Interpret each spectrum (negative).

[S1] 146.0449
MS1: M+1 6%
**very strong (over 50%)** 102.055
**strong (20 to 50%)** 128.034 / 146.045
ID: Ion formula C5H8NO4-; adduct and structure open. tR 534 s. Energy setting: 30.
Fragment ions: 102.055 = C4H8NO2-; 128.034 = C5H6NO3-; 146.045 = precursor

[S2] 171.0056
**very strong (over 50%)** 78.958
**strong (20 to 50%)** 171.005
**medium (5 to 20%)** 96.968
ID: Likely formula C3H9O6P ([M-H]-, ion C3H8O6P-). tR 534 s. Energy setting: 30.
Ranked candidates for C3H9O6P [M-H]-: 0.16 Glycerol 3-phosphate, O=P(O)(O)OCC(O)CO; 0.12 Glycerol 2-phosphate, O=P(O)(O)OC(CO)CO; 0.09 1,1-dihydroxypropan-2-yl dihydrogen phosphate, CC(OP(=O)(O)O)C(O)O; 0.04 2-hydroperoxypropyl dihydrogen phosphate, CC(COP(=O)(O)O)OO; 0.04 1,2-dihydroxypropyl dihydrogen phosphate, CC(O)C(O)OP(=O)(O)O; 0.55 other
Fragment ions: 78.958 = O3P-; 96.968 = H2O4P-; 171.005 = precursor

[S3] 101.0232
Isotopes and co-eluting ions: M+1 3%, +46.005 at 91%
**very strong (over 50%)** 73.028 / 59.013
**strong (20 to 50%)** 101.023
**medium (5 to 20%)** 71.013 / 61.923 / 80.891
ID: Ion formula C4H5O3-; adduct and structure open. tR 534 s. Energy setting: 30.
Fragment ions: 59.013 = C2H3O2-; 71.013 = C3H3O2-; 73.028 = C3H5O2-; 101.023 = precursor

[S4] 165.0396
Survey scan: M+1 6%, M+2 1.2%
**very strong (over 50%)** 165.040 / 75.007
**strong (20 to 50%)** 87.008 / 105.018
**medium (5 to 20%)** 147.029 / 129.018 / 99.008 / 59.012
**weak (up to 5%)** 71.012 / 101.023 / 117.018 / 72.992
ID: Ion formula C5H9O6-; adduct and structure open. Class: Organooxygen compounds. tR 534 s. Energy setting: 30.
Fragment ions: 59.012 = C2H3O2-; 71.012 = C3H3O2-; 72.992 = C2HO3-; 75.007 = C2H3O3-; 87.008 = C3H3O3-; 99.008 = C4H3O3-; 101.023 = C4H5O3-; 105.018 = C3H5O4-; 117.018 = C4H5O4-; 129.018 = C5H5O4-; 147.029 = C5H7O5-; 165.040 = precursor

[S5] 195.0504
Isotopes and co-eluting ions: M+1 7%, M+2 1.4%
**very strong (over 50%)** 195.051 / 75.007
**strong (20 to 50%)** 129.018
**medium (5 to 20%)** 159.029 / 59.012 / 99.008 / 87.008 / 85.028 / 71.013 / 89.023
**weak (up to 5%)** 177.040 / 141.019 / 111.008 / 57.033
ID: Level 3: C6H12O7 | [M-H]- | Gluconic acid or isomer | O=C(O)C(O)C(O)C(O)C(O)CO. Compound class: Organooxygen compounds. tR 534 s. Energy setting: 30.
Fragment ions: 57.033 = C3H5O-; 59.012 = C2H3O2-; 71.013 = C3H3O2-; 75.007 = C2H3O3-; 85.028 = C4H5O2-; 87.008 = C3H3O3-; 89.023 = C3H5O3-; 99.008 = C4H3O3-; 111.008 = C5H3O3-; 129.018 = C5H5O4-; 141.019 = C6H5O4-; 159.029 = C6H7O5-; 177.040 = C6H9O6-; 195.051 = precursor

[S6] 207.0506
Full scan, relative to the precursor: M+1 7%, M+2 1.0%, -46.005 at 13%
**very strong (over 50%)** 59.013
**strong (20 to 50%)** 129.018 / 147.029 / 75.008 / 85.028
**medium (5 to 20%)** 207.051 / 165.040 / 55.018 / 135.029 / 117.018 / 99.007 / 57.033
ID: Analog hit: Ribono-1,4-lactone | O=C1OC(CO)C(O)C1O | [M+HCOO]- | delta +14.0157 | +CH2. Formula C6H10O5, [M+HCOO]-. Likely change: one more CH2 (methylated form or homolog). The link is tentative. tR 535 s. Energy setting: 30.
Fragment ions: 57.033 = C3H5O-; 59.013 = C2H3O2-; 75.008 = C2H3O3-; 85.028 = C4H5O2-; 99.007 = C4H3O3-; 129.018 = C5H5O4-; 147.029 = C5H7O5-; 207.051 = precursor

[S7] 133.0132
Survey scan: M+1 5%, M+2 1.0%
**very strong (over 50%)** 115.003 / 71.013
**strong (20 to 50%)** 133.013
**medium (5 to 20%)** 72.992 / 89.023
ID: Ion formula C4H5O5-; adduct and structure open. tR 536 s. Energy setting: 30.
Fragment ions: 71.013 = C3H3O2-; 72.992 = C2HO3-; 89.023 = C3H5O3-; 115.003 = C4H3O4-; 133.013 = precursor

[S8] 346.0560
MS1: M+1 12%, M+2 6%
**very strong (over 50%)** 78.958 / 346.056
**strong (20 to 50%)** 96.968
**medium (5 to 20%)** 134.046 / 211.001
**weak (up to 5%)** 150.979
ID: C10H14N5O7P, seen as [M-H]-. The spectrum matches adenosine 5'-monophosphate, Nc1ncnc2c1ncn2C1OC(COP(=O)(O)O)C(O)C1O (MSI level 2). The isomer 3'-AMP (Nc1ncnc2c1ncn2C1OC(CO)C(OP(=O)(O)O)C1O) fits about as well. (Nucleosides, nucleotides, and analogues / Purine nucleotides). tR 536 s. Energy setting: 30.
Fragment ions: 78.958 = O3P-; 96.968 = H2O4P-; 150.979 = C3H4O5P-; 346.056 = precursor

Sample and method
Organism: Arabidopsis thaliana
Acquired on: Thermo Q Exactive HF hybrid Orbitrap
Method: HILIC amide, negative mode
Material: plant tissue
Data set: Arabidopsis Nit1 knockout metabolomics
